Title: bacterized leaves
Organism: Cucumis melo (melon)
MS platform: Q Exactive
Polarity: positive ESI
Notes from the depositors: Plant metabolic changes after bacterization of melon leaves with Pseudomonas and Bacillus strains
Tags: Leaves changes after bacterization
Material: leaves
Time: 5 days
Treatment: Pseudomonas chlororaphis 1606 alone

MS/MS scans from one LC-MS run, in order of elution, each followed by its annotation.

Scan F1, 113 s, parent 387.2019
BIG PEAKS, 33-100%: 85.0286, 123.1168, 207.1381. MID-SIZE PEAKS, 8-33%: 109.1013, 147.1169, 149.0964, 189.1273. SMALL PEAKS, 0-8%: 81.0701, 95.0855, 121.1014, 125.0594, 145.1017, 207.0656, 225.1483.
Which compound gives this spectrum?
The ion is C19H31O8+. Class: Prenol lipids. Confidence 0.99.
Fragment ions: 81.0701: C6H9+; 85.0286: C4H5O2+; 95.0855: C7H11+; 109.1013: C8H13+; 121.1014: C9H13+; 123.1168: C9H15+; 125.0594: C7H9O2+; 145.1017: C11H13+; 147.1169: C11H15+; 149.0964: C10H13O+; 189.1273: C13H17O+; 207.0656: C11H11O4+; 207.1381: C13H19O2+; 225.1483: C13H21O3+

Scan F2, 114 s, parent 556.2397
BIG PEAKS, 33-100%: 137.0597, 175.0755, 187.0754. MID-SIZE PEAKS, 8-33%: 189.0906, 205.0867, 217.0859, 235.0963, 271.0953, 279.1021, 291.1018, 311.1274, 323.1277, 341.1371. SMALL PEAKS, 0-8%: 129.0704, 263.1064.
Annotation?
[M+NH4]+ of C26H34O12; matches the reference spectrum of COc1cc(C(O)C2COC(c3ccc(OC4OC(CO)C(O)C(O)C4O)c(OC)c3)C2CO)ccc1O. The isomer olivil 4-O-glucopyranoside (COc1cc(CC2(O)COC(c3ccc(OC4OC(CO)C(O)C(O)C4O)c(OC)c3)C2CO)ccc1O) fits about as well. Belongs to Lignan glycosides.
Fragment ions: 137.0597: C8H9O2+; 175.0755: C11H11O2+; 187.0754: C12H11O2+; 189.0906: C12H13O2+; 205.0867: C12H13O3+; 217.0859: C13H13O3+; 279.1021: C18H15O3+; 291.1018: C19H15O3+

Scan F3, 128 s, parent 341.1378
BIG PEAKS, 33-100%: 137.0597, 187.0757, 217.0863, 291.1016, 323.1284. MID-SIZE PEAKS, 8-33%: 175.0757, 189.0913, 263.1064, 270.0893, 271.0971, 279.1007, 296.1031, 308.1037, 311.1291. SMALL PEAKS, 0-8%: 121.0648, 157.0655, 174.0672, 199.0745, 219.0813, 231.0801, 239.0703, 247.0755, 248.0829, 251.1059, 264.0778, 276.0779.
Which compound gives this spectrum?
The ion is C20H21O5+. Confidence 1.00.
Fragment ions: 121.0648: C8H9O+; 137.0597: C8H9O2+; 157.0655: C11H9O+; 175.0757: C11H11O2+; 187.0757: C12H11O2+; 189.0913: C12H13O2+; 217.0863: C13H13O3+; 219.0813: C16H11O+; 231.0801: C17H11O+; 239.0703: C15H11O3+; 247.0755: C17H11O2+ (C3H10O3 lost); 263.1064: C18H15O2+ (C2H6O3 lost); 270.0893: C16H14O4+•; 271.0971: C16H15O4+ (C4H6O lost); 291.1016: C19H15O3+ (CH6O2 lost); 308.1037: C19H16O4+•; 311.1291: C19H19O4+ (CH2O lost); 323.1284: C20H19O4+ (H2O lost)

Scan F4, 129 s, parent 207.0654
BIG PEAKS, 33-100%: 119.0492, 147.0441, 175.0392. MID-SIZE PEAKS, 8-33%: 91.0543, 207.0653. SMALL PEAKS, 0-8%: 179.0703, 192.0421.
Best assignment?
The ion is C11H11O4+. Confidence 1.00.
Fragment ions: 91.0543: C7H7+; 119.0492: C8H7O+ (C3H4O3 lost); 147.0441: C9H7O2+ (C2H4O2 lost); 175.0392: C10H7O3+ (CH4O lost); 179.0703: C10H11O3+ (CO lost); 207.0653: C11H11O4+ precursor

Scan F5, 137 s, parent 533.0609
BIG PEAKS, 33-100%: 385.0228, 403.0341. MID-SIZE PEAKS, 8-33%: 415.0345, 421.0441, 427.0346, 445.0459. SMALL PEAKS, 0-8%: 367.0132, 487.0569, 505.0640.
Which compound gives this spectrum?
Unknown.

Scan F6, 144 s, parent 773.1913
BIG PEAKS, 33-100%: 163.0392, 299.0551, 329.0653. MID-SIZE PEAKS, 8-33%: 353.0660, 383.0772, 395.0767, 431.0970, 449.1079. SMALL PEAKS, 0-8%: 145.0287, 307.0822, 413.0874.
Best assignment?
Likely formula C36H36O19 ([M+H]+, ion C36H37O19+). Class: Flavonoids. Confidence 1.00.
Ranked candidates for C36H36O19 [M+H]+: O=C(C=Cc1ccc(O)c(O)c1)OCC1OC(OC2C(c3c(O)cc4oc(-c5ccc(O)c(O)c5)cc(=O)c4c3O)OC(CO)C(O)C2O)C(O)C(O)C1O (in silico) 14%; O=C(C=Cc1ccc(O)c(O)c1)OCC1OC(Oc2cc3oc(-c4ccc(O)c(O)c4)cc(=O)c3c(O)c2C2OC(CO)C(O)C(O)C2O)C(O)C(O)C1O (in silico) 6%; something else 80%
Fragment ions: 145.0287: C9H5O2+; 163.0392: C9H7O3+; 299.0551: C16H11O6+; 307.0822: C15H15O7+; 329.0653: C17H13O7+; 353.0660: C19H13O7+; 383.0772: C20H15O8+; 395.0767: C21H15O8+; 413.0874: C21H17O9+; 431.0970: C21H19O10+; 449.1079: C21H21O11+

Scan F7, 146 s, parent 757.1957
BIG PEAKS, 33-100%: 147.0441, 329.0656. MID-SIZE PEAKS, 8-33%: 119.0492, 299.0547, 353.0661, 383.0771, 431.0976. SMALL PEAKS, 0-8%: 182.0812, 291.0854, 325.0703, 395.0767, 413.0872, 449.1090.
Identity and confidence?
Isoorientin 2''-[p-coumaroyl-(->6)-glucoside], O=C(C=Cc1ccc(O)cc1)OCC1OC(OC2C(c3c(O)cc4oc(-c5ccc(O)c(O)c5)cc(=O)c4c3O)OC(CO)C(O)C2O)C(O)C(O)C1O or a close isomer (C36H36O18, [M+H]+). Class: Flavonoids. Confidence 0.99.
Ranked candidates for C36H36O18 [M+H]+: Isoorientin 2''-[p-coumaroyl-(->6)-glucoside], O=C(C=Cc1ccc(O)cc1)OCC1OC(OC2C(c3c(O)cc4oc(-c5ccc(O)c(O)c5)cc(=O)c4c3O)OC(CO)C(O)C2O)C(O)C(O)C1O 10%; O=C(C=Cc1ccc(O)cc1)OCC1OC(Oc2cc3oc(-c4ccc(O)c(O)c4)cc(=O)c3c(O)c2C2OC(CO)C(O)C(O)C2O)C(O)C(O)C1O (in silico) 7%; something else 83%
Fragment ions: 119.0492: C8H7O+; 147.0441: C9H7O2+; 299.0547: C16H11O6+; 325.0703: C18H13O6+; 329.0656: C17H13O7+; 353.0661: C19H13O7+; 383.0771: C20H15O8+; 395.0767: C21H15O8+; 413.0872: C21H17O9+; 431.0976: C21H19O10+; 449.1090: C21H21O11+

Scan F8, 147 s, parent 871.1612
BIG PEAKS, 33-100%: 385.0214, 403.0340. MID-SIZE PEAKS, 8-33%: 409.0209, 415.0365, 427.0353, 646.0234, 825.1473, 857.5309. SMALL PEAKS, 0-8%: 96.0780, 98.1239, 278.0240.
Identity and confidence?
Unknown.

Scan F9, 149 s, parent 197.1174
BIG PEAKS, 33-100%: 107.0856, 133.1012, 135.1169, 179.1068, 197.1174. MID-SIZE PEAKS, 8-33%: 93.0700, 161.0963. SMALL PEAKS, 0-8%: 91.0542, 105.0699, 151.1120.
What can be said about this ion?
Putatively Loliolide (C11H16O3, [M+H]+): CC1(C)CC(O)CC2(C)OC(=O)C=C12.
Fragment ions: 91.0542: C7H7+; 93.0700: C7H9+; 105.0699: C8H9+ (C3H8O3 lost); 107.0856: C8H11+ (C3H6O3 lost); 133.1012: C10H13+ (CH2O2 + H2O lost); 135.1169: C10H15+ (CH2O3 lost); 151.1120: C10H15O+ (CH2O2 lost); 161.0963: C11H13O+ (2 H2O lost); 179.1068: C11H15O2+ (H2O lost); 197.1174: C11H17O3+ precursor

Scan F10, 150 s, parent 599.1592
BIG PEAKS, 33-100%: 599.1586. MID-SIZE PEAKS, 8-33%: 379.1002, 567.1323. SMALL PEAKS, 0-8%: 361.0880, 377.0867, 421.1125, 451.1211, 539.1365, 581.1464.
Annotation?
Likely formula C24H32O16 ([M+Na]+, ion C24H32NaO16+). Confidence 0.89.
Fragment ions: 377.0867: C18H17O9+; 379.1002: C16H20NaO9+; 421.1125: C20H21O10+; 451.1211: C19H24NaO11+; 539.1365: C22H28NaO14+ (C2H4O2 lost); 567.1323: C23H28NaO15+ (CH4O lost); 581.1464: C24H30NaO15+ (H2O lost); 599.1586: C24H32NaO16+ precursor

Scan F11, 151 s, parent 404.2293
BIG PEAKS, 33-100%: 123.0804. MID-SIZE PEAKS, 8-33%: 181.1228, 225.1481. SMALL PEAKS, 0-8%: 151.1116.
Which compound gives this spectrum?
Likely formula C19H30O8 ([M+NH4]+, ion C19H34NO8+). Confidence 0.99.
Ranked candidates for C19H30O8 [M+NH4]+: CC1=CC(=O)CC(C)(C)C1C1OC1C(C)OC1OC(CO)C(O)C(O)C1O (in silico) 7%; CC(=O)CCC1=C(C)C(=O)C(OC2OC(CO)C(O)C(O)C2O)CC1(C)C 6%; something else 87%
Fragment ions: 123.0804: C8H11O+; 151.1116: C10H15O+; 181.1228: C11H17O2+; 225.1481: C13H21O3+

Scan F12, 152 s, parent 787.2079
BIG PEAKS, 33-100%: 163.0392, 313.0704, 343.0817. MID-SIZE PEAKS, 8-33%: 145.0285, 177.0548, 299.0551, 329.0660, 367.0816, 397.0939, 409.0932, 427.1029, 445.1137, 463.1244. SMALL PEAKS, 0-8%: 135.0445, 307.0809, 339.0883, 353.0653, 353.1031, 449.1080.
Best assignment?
Likely formula C37H38O19 ([M+H]+, ion C37H39O19+). Class: Flavonoids. Confidence 0.99.
Ranked candidates for C37H38O19 [M+H]+: COc1cc(-c2cc(=O)c3c(O)c(C4OC(CO)C(O)C(O)C4OC4OC(COC(=O)C=Cc5ccc(O)c(O)c5)C(O)C(O)C4O)c(O)cc3o2)ccc1O (in silico) 9%; COc1cc2oc(-c3ccc(O)c(O)c3)cc(=O)c2c(O)c1C1OC(CO)C(O)C(O)C1OC1OC(COC(=O)C=Cc2ccc(O)c(O)c2)C(O)C(O)C1O (in silico) 6%; something else 85%
Fragment ions: 135.0445: C8H7O2+; 145.0285: C9H5O2+; 163.0392: C9H7O3+; 177.0548: C10H9O3+; 299.0551: C16H11O6+; 307.0809: C15H15O7+; 313.0704: C17H13O6+; 329.0660: C17H13O7+; 343.0817: C18H15O7+; 353.0653: C19H13O7+; 353.1031: C20H17O6+; 367.0816: C20H15O7+; 409.0932: C22H17O8+; 427.1029: C22H19O9+; 445.1137: C22H21O10+; 449.1080: C21H21O11+; 463.1244: C22H23O11+

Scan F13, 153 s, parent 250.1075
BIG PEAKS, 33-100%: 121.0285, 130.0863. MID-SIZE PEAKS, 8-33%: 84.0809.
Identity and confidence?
Likely formula C13H15NO4 ([M+H]+, ion C13H16NO4+). Confidence 0.98.
Ranked candidates for C13H15NO4 [M+H]+: 1-(4-hydroxybenzoyl)piperidine-2-carboxylic acid, O=C(O)C1CCCCN1C(=O)c1ccc(O)cc1 12%; 1-(4-hydroxybenzoyl)-2-methylpyrrolidine-2-carboxylic acid, CC1(C(=O)O)CCCN1C(=O)c1ccc(O)cc1 5%; something else 83%
Fragment ions: 84.0809: C5H10N+; 121.0285: C7H5O2+; 130.0863: C6H12NO2+

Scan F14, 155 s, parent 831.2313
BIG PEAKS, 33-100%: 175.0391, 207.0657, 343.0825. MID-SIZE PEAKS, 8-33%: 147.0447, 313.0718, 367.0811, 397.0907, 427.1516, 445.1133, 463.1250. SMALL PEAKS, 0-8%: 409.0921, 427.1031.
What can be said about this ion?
Likely formula C39H42O20 ([M+H]+, ion C39H43O20+). Class: Flavonoids. Confidence 0.99.
Ranked candidates for C39H42O20 [M+H]+: 7-O-(6-sinapoylglucosyl)isoscoparin, COc1cc(-c2cc(=O)c3c(O)c(C4OC(CO)C(O)C(O)C4O)c(OC4OC(COC(=O)C=Cc5cc(OC)c(O)c(OC)c5)C(O)C(O)C4O)cc3o2)ccc1O 22%; COc1cc(-c2cc(=O)c3c(O)c(C4OC(CO)C(O)C(O)C4OC4OC(COC(=O)C=Cc5cc(OC)c(O)c(OC)c5)C(O)C(O)C4O)c(O)cc3o2)ccc1O (in silico) 12%; something else 66%
Fragment ions: 147.0447: C9H7O2+; 175.0391: C10H7O3+; 207.0657: C11H11O4+; 313.0718: C17H13O6+; 343.0825: C18H15O7+; 367.0811: C20H15O7+; 409.0921: C22H17O8+; 427.1031: C22H19O9+; 445.1133: C22H21O10+; 463.1250: C22H23O11+

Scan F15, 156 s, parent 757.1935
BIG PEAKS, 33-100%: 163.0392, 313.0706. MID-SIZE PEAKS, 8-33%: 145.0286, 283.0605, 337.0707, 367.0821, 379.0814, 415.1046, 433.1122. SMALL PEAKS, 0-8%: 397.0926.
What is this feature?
Level 4: C23H40N4O22S | [M+H]+.
Fragment ions: 145.0286: C9H5O2+; 163.0392: C9H7O3+

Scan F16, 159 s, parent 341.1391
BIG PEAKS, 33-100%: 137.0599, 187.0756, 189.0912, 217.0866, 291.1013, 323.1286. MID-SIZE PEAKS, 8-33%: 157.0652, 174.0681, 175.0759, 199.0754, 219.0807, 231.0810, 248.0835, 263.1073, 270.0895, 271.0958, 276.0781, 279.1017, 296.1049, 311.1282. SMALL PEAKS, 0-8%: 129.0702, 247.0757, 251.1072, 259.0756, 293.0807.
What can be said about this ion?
The ion is C20H21O5+. Confidence 1.00.
Fragment ions: 129.0702: C10H9+; 137.0599: C8H9O2+; 157.0652: C11H9O+; 174.0681: C11H10O2+•; 175.0759: C11H11O2+; 187.0756: C12H11O2+; 189.0912: C12H13O2+; 199.0754: C13H11O2+; 217.0866: C13H13O3+; 219.0807: C16H11O+; 231.0810: C17H11O+; 247.0757: C17H11O2+ (C3H10O3 lost); 248.0835: C17H12O2+•; 251.1072: C17H15O2+ (C3H6O3 lost); 259.0756: C18H11O2+ (C2H10O3 lost); 263.1073: C18H15O2+ (C2H6O3 lost); 271.0958: C16H15O4+ (C4H6O lost); 276.0781: C18H12O3+•; 279.1017: C18H15O3+ (C2H6O2 lost); 291.1013: C19H15O3+ (CH6O2 lost); 293.0807: C18H13O4+ (C2H8O lost); 296.1049: C18H16O4+•; 311.1282: C19H19O4+ (CH2O lost); 323.1286: C20H19O4+ (H2O lost)

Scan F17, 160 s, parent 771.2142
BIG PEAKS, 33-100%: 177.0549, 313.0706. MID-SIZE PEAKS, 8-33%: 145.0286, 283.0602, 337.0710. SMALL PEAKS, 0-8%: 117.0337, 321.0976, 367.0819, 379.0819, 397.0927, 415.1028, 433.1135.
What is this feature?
The ion is C37H39O18+. Class: Flavonoids. Confidence 1.00.
Fragment ions: 117.0337: C8H5O+; 145.0286: C9H5O2+; 177.0549: C10H9O3+; 283.0602: C16H11O5+; 313.0706: C17H13O6+; 321.0976: C16H17O7+; 337.0710: C19H13O6+; 367.0819: C20H15O7+; 379.0819: C21H15O7+; 397.0927: C21H17O8+; 415.1028: C21H19O9+; 433.1135: C21H21O10+

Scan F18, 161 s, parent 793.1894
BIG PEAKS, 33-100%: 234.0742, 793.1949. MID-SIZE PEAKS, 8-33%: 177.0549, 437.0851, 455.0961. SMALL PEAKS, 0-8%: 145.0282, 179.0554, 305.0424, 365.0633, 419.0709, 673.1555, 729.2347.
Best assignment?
Unassigned.

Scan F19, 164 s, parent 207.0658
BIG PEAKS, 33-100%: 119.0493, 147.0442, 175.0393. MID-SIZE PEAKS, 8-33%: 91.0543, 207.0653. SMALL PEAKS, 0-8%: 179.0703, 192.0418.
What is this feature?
The ion is C11H11O4+. Confidence 1.00.
Fragment ions: 91.0543: C7H7+; 119.0493: C8H7O+ (C3H4O3 lost); 147.0442: C9H7O2+ (C2H4O2 lost); 175.0393: C10H7O3+ (CH4O lost); 179.0703: C10H11O3+ (CO lost); 207.0653: C11H11O4+ precursor

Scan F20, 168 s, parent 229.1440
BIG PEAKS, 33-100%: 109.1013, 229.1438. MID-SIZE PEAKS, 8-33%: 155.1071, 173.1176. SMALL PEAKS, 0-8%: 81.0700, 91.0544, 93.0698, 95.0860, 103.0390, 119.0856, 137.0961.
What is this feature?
The ion is C12H21O4+. Confidence 1.00.
Fragment ions: 81.0700: C6H9+; 91.0544: C7H7+; 93.0698: C7H9+; 95.0860: C7H11+; 103.0390: C4H7O3+; 109.1013: C8H13+; 119.0856: C9H11+; 137.0961: C9H13O+ (C3H8O3 lost); 155.1071: C9H15O2+ (C3H6O2 lost); 173.1176: C9H17O3+ (C3H4O lost); 229.1438: C12H21O4+ precursor

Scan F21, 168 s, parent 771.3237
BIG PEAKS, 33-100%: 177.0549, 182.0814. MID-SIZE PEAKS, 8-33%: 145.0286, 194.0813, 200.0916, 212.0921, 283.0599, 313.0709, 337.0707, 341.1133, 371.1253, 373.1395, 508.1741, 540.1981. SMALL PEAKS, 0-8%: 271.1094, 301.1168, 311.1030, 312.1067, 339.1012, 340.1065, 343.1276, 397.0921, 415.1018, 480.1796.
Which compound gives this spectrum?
No annotation.

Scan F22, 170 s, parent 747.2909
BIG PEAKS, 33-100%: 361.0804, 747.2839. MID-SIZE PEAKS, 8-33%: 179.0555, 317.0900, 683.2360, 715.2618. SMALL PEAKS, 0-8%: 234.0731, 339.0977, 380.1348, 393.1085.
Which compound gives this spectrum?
Unassigned.
